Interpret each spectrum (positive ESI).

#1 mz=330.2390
(86.060 29) C4H8NO+ | (100.112 39) C6H14N+ | (150.092 3) C9H12NO+ | (178.086 6) C10H12NO2+ | (209.165 16) C12H21N2O+ | (214.107 2) C10H16NO4+ | (227.176 8) C12H23N2O2+ | (277.107 2) | (295.083 3) | (295.119 3) | (312.107 2) | (312.229 8) C16H30N3O3+ (loss of H2O) | (313.093 2) | (330.239 100) C16H32N3O4+ (precursor)
Call: Composition C16H32N3O4+; not identified further. Retention time: 141 s.

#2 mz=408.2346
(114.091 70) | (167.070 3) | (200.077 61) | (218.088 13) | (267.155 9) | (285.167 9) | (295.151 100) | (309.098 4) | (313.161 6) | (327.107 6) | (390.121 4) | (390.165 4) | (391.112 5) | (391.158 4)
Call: No confident match or formula. Retention time: 165 s.

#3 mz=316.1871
(83.086 46) C6H11+ | (87.044 30) C4H7O2+ | (100.112 13) C6H14N+ | (114.092 13) C6H12NO+ | (128.071 8) C6H10NO2+ | (128.107 100) C7H14NO+ | (145.134 16) C7H17N2O+ | (175.097 9) C8H15O4+ | (227.176 18) C12H23N2O2+ (loss of C2H3NO3) | (244.202 8) C12H26N3O2+ (loss of C2O3) | (253.155 11) C13H21N2O3+ (loss of CH5NO2) | (255.171 55) C13H23N2O3+ (loss of CH3NO2) | (299.161 14) C14H23N2O5+ (loss of NH3) | (316.191 16)
Call: Composition C14H26N3O5+; not identified further. Class: Carboxylic acids and derivatives. Retention time: 173 s.

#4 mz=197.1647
(82.065 7) C5H8N+ | (91.054 4) C7H7+ | (98.097 68) C6H12N+ (loss of C5H9NO) | (105.070 4) C8H9+ (loss of C3H12N2O) | (110.060 42) C6H8NO+ (loss of C5H13N) | (123.080 4) C8H11O+ (loss of C3H10N2) | (133.065 4) | (133.101 4) C10H13+ (loss of CH8N2O) | (137.096 4) C9H13O+ (loss of C2H8N2) | (151.075 7) | (179.070 6) | (179.107 5) | (180.139 16) C11H18NO+ (loss of NH3) | (197.165 100) C11H21N2O+ (precursor)
Call: Composition C11H21N2O+; not identified further. Retention time: 178 s.

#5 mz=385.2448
(96.081 8) C6H10N+ | (100.076 24) C5H10NO+ | (100.112 7) C6H14N+ | (111.044 20) C6H7O2+ | (114.092 84) C6H12NO+ | (128.071 100) C6H10NO2+ | (145.097 16) C6H13N2O2+ | (206.118 7) C12H16NO2+ | (224.129 12) C12H18NO3+ | (241.155 35) C12H21N2O3+ | (258.182 22) C12H24N3O3+ | (350.128 6) | (368.137 5) | (385.249 7) C18H33N4O5+ (precursor)
Call: C18H33N4O5+; most likely C18H32N4O5 as [M+H]+. No structure assigned. Retention time: 204 s.

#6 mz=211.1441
(84.081 52) C5H10N+ | (93.070 8) C7H9+ | (95.049 69) C6H7O+ | (99.044 100) C5H7O2+ | (109.065 24) C7H9O+ | (128.071 8) C6H10NO2+ (loss of C5H9N) | (135.081 15) C9H11O+ (loss of C2H8N2O) | (149.060 8) | (151.112 13) C10H15O+ (loss of CH4N2O) | (153.091 28) C9H13O2+ (loss of C2H6N2) | (166.123 30) C10H16NO+ (loss of CH3NO) | (169.122 29) C10H17O2+ (loss of CH2N2) | (175.112 7) | (194.118 49) C11H16NO2+ (loss of NH3)
Call: Composition C11H19N2O2+; not identified further. Retention time: 225 s.

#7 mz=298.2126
(83.086 5) C6H11+ | (84.045 24) C4H6NO+ | (87.044 4) | (100.112 21) C6H14N+ | (128.071 5) C6H10NO2+ | (154.123 100) C9H16NO+ | (171.149 18) C9H19N2O+ | (210.149 14) C12H20NO2+ (loss of C3H8N2O) | (228.160 10) C12H22NO3+ (loss of C3H6N2) | (252.123 4) | (280.120 5) | (281.152 5) | (281.186 56) C15H25N2O3+ (loss of NH3) | (298.212 17) C15H28N3O3+ (precursor)
Call: C15H28N3O3+; most likely C15H27N3O3 as [M+H]+. No structure assigned. Retention time: 228 s.

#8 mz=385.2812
(83.086 25) C6H11+ | (96.081 10) C6H10N+ | (114.091 100) C6H12NO+ | (128.107 64) C7H14NO+ | (227.176 9) C12H23N2O2+ | (241.155 32) C12H21N2O3+ | (255.170 60) C13H23N2O3+ | (322.131 10) | (322.249 17) C18H32N3O2+ (loss of CH5NO2) | (332.119 10) | (340.260 24) C18H34N3O3+ (loss of CH3NO) | (350.129 17) | (368.138 18) | (385.281 77) C19H37N4O4+ (precursor)
Call: Composition C19H37N4O4+; not identified further. Retention time: 234 s.

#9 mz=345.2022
(86.097 20) C5H12N+ | (111.044 6) C6H7O2+ | (114.091 100) C6H12NO+ | (128.071 7) C6H10NO2+ | (168.138 12) C10H18NO+ | (182.118 7) C10H16NO2+ | (186.149 5) C10H20NO2+ | (196.133 35) C11H18NO2+ | (214.144 34) C11H20NO3+ | (228.160 9) C12H22NO3+ | (242.139 9) C12H20NO4+ | (245.186 9) C12H25N2O3+ | (327.192 6) C16H27N2O5+ (loss of H2O) | (327.229 23)
Call: C16H29N2O6+; most likely C16H28N2O6 as [M+H]+. No structure assigned. Retention time: 243 s.

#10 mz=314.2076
(83.086 16) C6H11+ | (100.039 11) C4H6NO2+ | (100.112 38) C6H14N+ | (128.071 13) C6H10NO2+ | (170.118 98) C9H16NO2+ | (187.144 18) C9H19N2O2+ | (233.117 10) | (261.113 14) | (269.186 25) C14H25N2O3+ (loss of CH3NO) | (279.123 22) | (296.113 10) | (297.134 19) | (297.181 100) C15H25N2O4+ (loss of NH3) | (314.207 33) C15H28N3O4+ (precursor)
Call: Composition C15H28N3O4+; not identified further. Retention time: 246 s.

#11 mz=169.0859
(79.054 8) C6H7+ (loss of C3H6O3) | (81.070 35) C6H9+ (loss of C3H4O3) | (95.049 22) C6H7O+ (loss of C3H6O2) | (95.086 3) C7H11+ (loss of C2H2O3) | (97.065 2) | (107.086 2) C8H11+ (loss of CH2O3) | (109.065 100) C7H9O+ (loss of C2H4O2) | (111.044 12) C6H7O2+ (loss of C3H6O) | (111.080 2) C7H11O+ (loss of C2H2O2) | (123.081 27) C8H11O+ (loss of CH2O2) | (125.060 5) C7H9O2+ (loss of C2H4O) | (125.107 3) | (151.076 4) C9H11O2+ (loss of H2O) | (169.087 4) C9H13O3+ (precursor)
Call: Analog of 4-hydroxy-3-methylbenzoic acid (Cc1cc(C(=O)O)ccc1O); mass difference +16.0313, +CH4. Likely C9H12O3, observed as [M+H]+. The link is tentative. Retention time: 257 s.

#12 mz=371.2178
(98.097 41) C6H12N+ | (100.112 23) C6H14N+ | (114.092 29) C6H12NO+ | (126.092 27) C7H12NO+ | (128.070 15) C6H10NO2+ | (156.066 14) C7H10NO3+ | (208.134 17) C12H18NO2+ | (210.149 42) C12H20NO2+ | (225.160 13) C12H21N2O2+ | (226.144 100) C12H20NO3+ | (336.113 15) | (336.152 20) | (353.208 52) C18H29N2O5+ (loss of H2O) | (354.162 13)
Call: Best ion formula, uncertain: C18H31N2O6+. Retention time: 262 s.

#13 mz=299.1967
(81.070 7) C6H9+ | (83.086 7) C6H11+ | (84.045 27) C4H6NO+ | (93.070 6) C7H9+ | (95.086 6) C7H11+ | (100.112 26) C6H14N+ | (143.016 6) | (154.123 100) C9H16NO+ | (171.150 9) C9H19N2O+ | (173.133 9) C13H17+ | (210.149 15) C12H20NO2+ (loss of C3H7NO2) | (228.160 10) C12H22NO3+ (loss of C3H5NO) | (281.186 54) C15H25N2O3+ (loss of H2O) | (299.198 6) C15H27N2O4+ (precursor)
Call: C15H27N2O4+; most likely C15H26N2O4 as [M+H]+. No structure assigned. Retention time: 268 s.
Possible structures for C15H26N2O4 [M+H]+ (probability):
C=CC(=O)NCCCCCCNC(=O)CCCCC(=O)O (in silico): 0.10
something else: 0.90

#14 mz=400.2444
(100.112 13) C6H14N+ | (111.044 7) C6H7O2+ | (128.071 13) C6H10NO2+ | (182.154 29) C11H20NO+ | (210.149 100) C12H20NO2+ | (228.160 13) C12H22NO3+ | (255.170 9) C13H23N2O3+ | (337.212 32) C18H29N2O4+ (loss of CH5NO2) | (347.150 7) | (354.239 11) C18H32N3O4+ (loss of CH2O2) | (355.223 8) C18H31N2O5+ (loss of CH3NO) | (365.123 9) | (382.233 12) C19H32N3O5+ (loss of H2O) | (400.246 8) C19H34N3O6+ (precursor)
Call: Composition C19H34N3O6+; not identified further. Retention time: 278 s.

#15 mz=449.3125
(83.086 3) C6H11+ | (98.096 5) C6H12N+ | (100.112 6) C6H14N+ | (178.123 11) C11H16NO+ | (196.134 7) C11H18NO2+ | (210.149 3) C12H20NO2+ | (223.145 12) C12H19N2O2+ | (240.171 11) C12H22N3O2+ | (322.249 18) C18H32N3O2+ | (349.223 7) C18H29N4O3+ | (431.123 9) | (431.176 3) | (431.302 41) C24H39N4O3+ (loss of H2O) | (449.313 100) C24H41N4O4+ (precursor)
Call: Composition C24H41N4O4+; not identified further. Retention time: 280 s.

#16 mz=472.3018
(100.112 9) C6H14N+ | (114.055 29) C5H8NO2+ | (114.091 100) C6H12NO+ | (196.133 68) C11H18NO2+ | (210.149 16) C12H20NO2+ | (213.160 11) C11H21N2O2+ | (214.144 7) C11H20NO3+ | (231.171 8) C11H23N2O3+ | (242.139 12) C12H20NO4+ | (323.197 42) C17H27N2O4+ | (341.207 13) C17H29N2O5+ | (454.291 35) C23H40N3O6+ (loss of H2O) | (455.350 18) | (472.302 50) C23H42N3O7+ (precursor)
Call: C23H42N3O7+; most likely C23H41N3O7 as [M+H]+. No structure assigned. Retention time: 286 s.

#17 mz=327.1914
(83.086 23) C6H11+ | (89.060 11) C4H9O2+ | (98.984 7) | (100.039 77) C4H6NO2+ | (133.086 5) C6H13O3+ | (182.118 92) C10H16NO2+ | (199.144 19) C10H19N2O2+ | (203.106 3) | (263.125 4) | (281.186 34) C15H25N2O3+ (loss of CH2O2) | (291.123 3) | (309.181 100) C16H25N2O4+ (loss of H2O) | (310.132 3) | (327.195 11) C16H27N2O5+ (precursor)
Call: Composition C16H27N2O5+; not identified further. Retention time: 287 s.

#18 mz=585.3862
(100.076 54) C5H10NO+ | (100.112 19) C6H14N+ | (114.091 76) C6H12NO+ | (182.154 18) C11H20NO+ | (209.165 17) C12H21N2O+ | (210.149 100) C12H20NO2+ | (227.175 17) C12H23N2O2+ | (337.212 26) C18H29N2O4+ | (344.255 18) C17H34N3O4+ | (355.224 18) C18H31N2O5+ | (358.271 23) C18H36N3O4+ | (468.307 17) C24H42N3O6+ | (567.375 16) C29H51N4O7+ (loss of H2O) | (585.387 80) C29H53N4O8+ (precursor)
Call: C29H53N4O8+; most likely C29H52N4O8 as [M+H]+. No structure assigned. Class: Fatty Acyls. Retention time: 304 s.

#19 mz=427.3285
(100.112 19) C6H14N+ | (128.071 14) C6H10NO2+ | (156.139 44) C9H18NO+ | (182.154 21) C11H20NO+ | (184.134 89) C10H18NO2+ | (209.165 22) C12H21N2O+ | (210.149 100) C12H20NO2+ | (227.176 18) C12H23N2O2+ | (244.203 27) C12H26N3O2+ | (283.239 19) C16H31N2O2+ | (300.265 16) C16H34N3O2+ | (337.213 22) | (410.302 39) C22H40N3O4+ (loss of NH3) | (427.328 61) C22H43N4O4+ (precursor)
Call: C22H43N4O4+; most likely C22H42N4O4 as [M+H]+. No structure assigned. Retention time: 313 s.

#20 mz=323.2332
(81.070 9) C6H9+ | (93.070 9) C7H9+ | (95.086 10) C7H11+ | (98.097 26) C6H12N+ | (105.070 10) C8H9+ | (119.085 12) C9H11+ | (133.101 11) C10H13+ | (161.133 28) C12H17+ | (178.159 24) C12H20N+ | (196.170 18) C12H22NO+ | (259.133 12) | (305.139 13) | (305.223 62) C18H29N2O2+ (loss of H2O) | (323.233 100) C18H31N2O3+ (precursor)
Call: Best ion formula, uncertain: C18H31N2O3+. Retention time: 329 s.

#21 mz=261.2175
(85.065 2) | (88.112 5) C5H14N+ | (113.060 3) | (170.154 39) C10H20NO+ (loss of C3H9NO2) | (198.149 100) C11H20NO2+ (loss of C2H9NO) | (216.160 32) C11H22NO3+ (loss of C2H7N)
Call: Composition C13H29N2O3+; not identified further. Retention time: 349 s.

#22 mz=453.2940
(100.112 6) C6H14N+ | (114.091 26) C6H12NO+ | (123.080 3) | (145.100 3) | (182.155 5) C11H20NO+ | (209.165 8) C12H21N2O+ | (210.149 14) C12H20NO2+ | (228.159 4) | (238.142 100) C11H21NNaO3+ | (281.148 4) C12H22N2NaO4+ | (371.148 4) | (399.184 4) | (421.233 7) | (435.332 11)
Call: C22H42N2NaO6+; most likely C11H21NO3 as [2M+Na]+. No structure assigned. Class: Fatty Acyls. Another ion of the same compound would help confirm this. Retention time: 350 s.

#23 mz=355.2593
(85.065 3) | (88.112 5) C5H14N+ | (140.107 11) C8H14NO+ | (158.118 2) | (170.154 48) C10H20NO+ | (198.149 100) C11H20NO2+ | (355.259 2) C19H35N2O4+ (precursor)
Call: C19H35N2O4+; most likely C19H34N2O4 as [M+H]+. No structure assigned. Retention time: 435 s.

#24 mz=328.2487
(81.070 4) C6H9+ | (93.070 4) C7H9+ | (109.101 11) | (119.086 6) | (121.101 3) C9H13+ | (137.097 6) C9H13O+ | (154.123 100) C9H16NO+ | (156.139 4) | (172.133 83) C9H18NO2+ | (182.154 4) | (265.180 7) | (287.161 5) | (292.228 6) C18H30NO2+ (loss of 2 H2O) | (310.238 28) C18H32NO3+ (loss of H2O)
Call: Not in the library, but it fragments like 3-hydroxynonanoyl GABA (CCCCCCC(O)CC(=O)NCCCC(=O)O) offset by +68.0626 = +C5H8. Ion C18H34NO4+, neutral C18H33NO4. The link is tentative. Retention time: 446 s.

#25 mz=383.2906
(85.065 4) C5H9O+ | (88.112 5) C5H14N+ | (111.044 2) | (119.049 21) C8H7O+ | (155.070 9) C8H11O3+ | (156.074 6) | (168.139 4) | (170.154 50) C10H20NO+ | (186.149 2) | (192.138 81) C12H18NO+ | (198.149 100) C11H20NO2+ | (217.107 24) | (218.111 25) | (365.282 2)
Call: C21H39N2O4+; most likely C21H38N2O4 as [M+H]+. No structure assigned. Retention time: 503 s.

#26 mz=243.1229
(81.070 2) | (85.065 2) | (95.086 4) C7H11+ | (103.076 12) C5H11O2+ | (113.060 100) C6H9O2+ | (127.112 3) | (183.118 3) | (193.123 3) | (201.128 2) | (225.128 2)
Call: Composition C12H19O5+; not identified further. Another ion of the same compound would help confirm this. Retention time: 507 s.

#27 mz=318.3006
(88.076 8) | (91.054 2) C7H7+ | (95.049 2) C6H7O+ | (102.091 6) | (109.065 3) C7H9O+ | (133.102 2) | (151.112 3) C10H15O+ | (169.123 3) C10H17O2+ | (183.174 4) | (219.138 2) | (237.149 14) | (256.264 44) C16H34NO+ (loss of C2H6O2) | (300.292 3) | (318.302 100) C18H40NO3+ (precursor)
Call: Composition C18H40NO3+; not identified further. Retention time: 515 s.

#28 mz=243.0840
(81.070 2) | (173.096 3) | (183.117 8) C14H15+ (loss of COS) | (197.132 2) | (201.127 16) | (211.058 7) C14H11S+ (loss of CH4O) | (225.128 4) | (226.081 100) C15H14S+• | (243.084 73) C15H15OS+ (precursor)
Call: C15H15OS+; most likely C15H14OS as [M+H]+. No structure assigned. Retention time: 551 s.
Possible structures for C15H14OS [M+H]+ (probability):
9,9-dimethylthioxanthene 10-oxide, CC1(C)c2ccccc2S(=O)c2ccccc21: 0.10
2,7-dimethyl-9H-thioxanthene 10-oxide, Cc1ccc2c(c1)Cc1cc(C)ccc1S2=O: 0.07
2-ethyl-8-methyldibenzothiophene 5-oxide, CCc1ccc2c(c1)-c1cc(C)ccc1S2=O: 0.04
1,2-dimethyl-9H-thioxanthene 10-oxide, Cc1ccc2c(c1C)Cc1ccccc1S2=O: 0.04
something else: 0.75

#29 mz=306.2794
(95.086 14) C7H11+ | (101.060 7) | (109.101 4) | (113.060 4) | (113.096 4) C7H13O+ | (119.085 4) C9H11+ | (129.055 9) | (130.159 44) C8H20N+ | (137.096 5) C9H13O+ | (143.107 5) | (171.102 8) | (177.128 100) C12H17O+ | (289.181 6) | (306.279 68) C20H36NO+ (precursor)
Call: C20H36NO+; most likely C20H35NO as [M+H]+. No structure assigned. Class: Benzene and substituted derivatives. Retention time: 558 s.
Possible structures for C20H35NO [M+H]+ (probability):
2-tert-butyl-6-[(dibutylamino)methyl]-4-methylphenol, CCCCN(CCCC)Cc1cc(C)cc(C(C)(C)C)c1O: 0.38
something else: 0.62

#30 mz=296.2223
(81.070 10) C6H9+ | (95.086 7) C7H11+ | (96.081 8) C6H10N+ | (98.097 12) C6H12N+ | (114.091 13) C6H12NO+ | (126.091 19) C7H12NO+ | (147.117 3) | (149.024 3) | (150.027 3) | (165.128 23) C11H17O+ | (250.217 7) C16H28NO+ (loss of CH2O2) | (278.212 100) C17H28NO2+ (loss of H2O) | (296.220 19) C17H30NO3+ (precursor)
Call: Composition C17H30NO3+; not identified further. Retention time: 564 s.

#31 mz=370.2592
(81.070 4) | (95.086 4) C7H11+ | (97.101 3) | (107.085 5) C8H11+ | (109.101 7) C8H13+ | (119.085 3) | (125.096 7) C8H13O+ | (137.096 5) C9H13O+ | (154.123 59) C9H16NO+ | (167.107 5) C10H15O2+ | (186.149 100) C10H20NO2+ | (303.196 3) | (338.201 4) | (338.234 11) C19H32NO4+ (loss of CH4O)
Call: C20H36NO5+; most likely C20H35NO5 as [M+H]+. No structure assigned. Retention time: 592 s.

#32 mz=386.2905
(81.070 38) C6H9+ | (95.086 69) C7H11+ | (98.984 70) | (107.086 38) C8H11+ | (121.101 37) C9H13+ | (125.096 40) C8H13O+ | (151.112 43) C10H15O+ | (209.154 39) C13H21O2+ | (214.180 100) C12H24NO2+ | (269.189 55) | (287.202 57) C19H27O2+ (loss of C2H13NO3) | (301.217 47) C20H29O2+ (loss of CH11NO3) | (319.226 64) C20H31O3+ (loss of CH9NO2) | (337.238 57) C20H33O4+ (loss of CH7NO)
Call: Composition C21H40NO5+; not identified further. Retention time: 593 s.

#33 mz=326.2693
(80.948 37) | (81.070 25) C6H9+ | (95.086 33) C7H11+ | (109.101 37) C8H13+ | (123.117 22) C9H15+ | (133.102 19) C10H13+ | (154.123 72) C9H16NO+ | (172.134 29) C9H18NO2+ | (186.149 100) C10H20NO2+ | (200.165 25) C11H22NO2+ | (231.211 21) C17H27+ (loss of C2H9NO3) | (285.224 17) | (291.232 29) C19H31O2+ (loss of H2O + NH3) | (308.207 15)
Call: Composition C19H36NO3+; not identified further. Retention time: 637 s.

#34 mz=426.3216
(81.070 57) C6H9+ | (95.086 51) C7H11+ | (109.101 45) C8H13+ | (121.101 24) C9H13+ | (133.101 30) C10H13+ | (154.123 58) C9H16NO+ | (161.132 22) C12H17+ | (186.149 100) C10H20NO2+ | (210.185 33) C13H24NO+ | (242.212 25) C14H28NO2+ | (245.226 53) C18H29+ | (263.237 62) C18H31O+ | (280.264 77) C18H34NO+ | (385.179 31)
Call: Composition C24H44NO5+; not identified further. Retention time: 640 s.

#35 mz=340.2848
(81.070 7) C6H9+ | (95.086 15) C7H11+ | (98.097 4) C6H12N+ | (107.086 4) C8H11+ | (109.102 12) C8H13+ | (126.092 8) C7H12NO+ | (137.096 4) | (140.107 4) | (154.123 61) C9H16NO+ | (182.154 3) | (186.149 100) C10H20NO2+ | (214.181 4) | (295.210 6) | (308.251 7)
Call: Composition C20H38NO3+; not identified further. Retention time: 649 s.

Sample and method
Source given for the study: environmental samples
Mass spectrometer: Q Exactive
Sample: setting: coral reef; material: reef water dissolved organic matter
Title: Moorea2021 Diel PearlJam Recharge
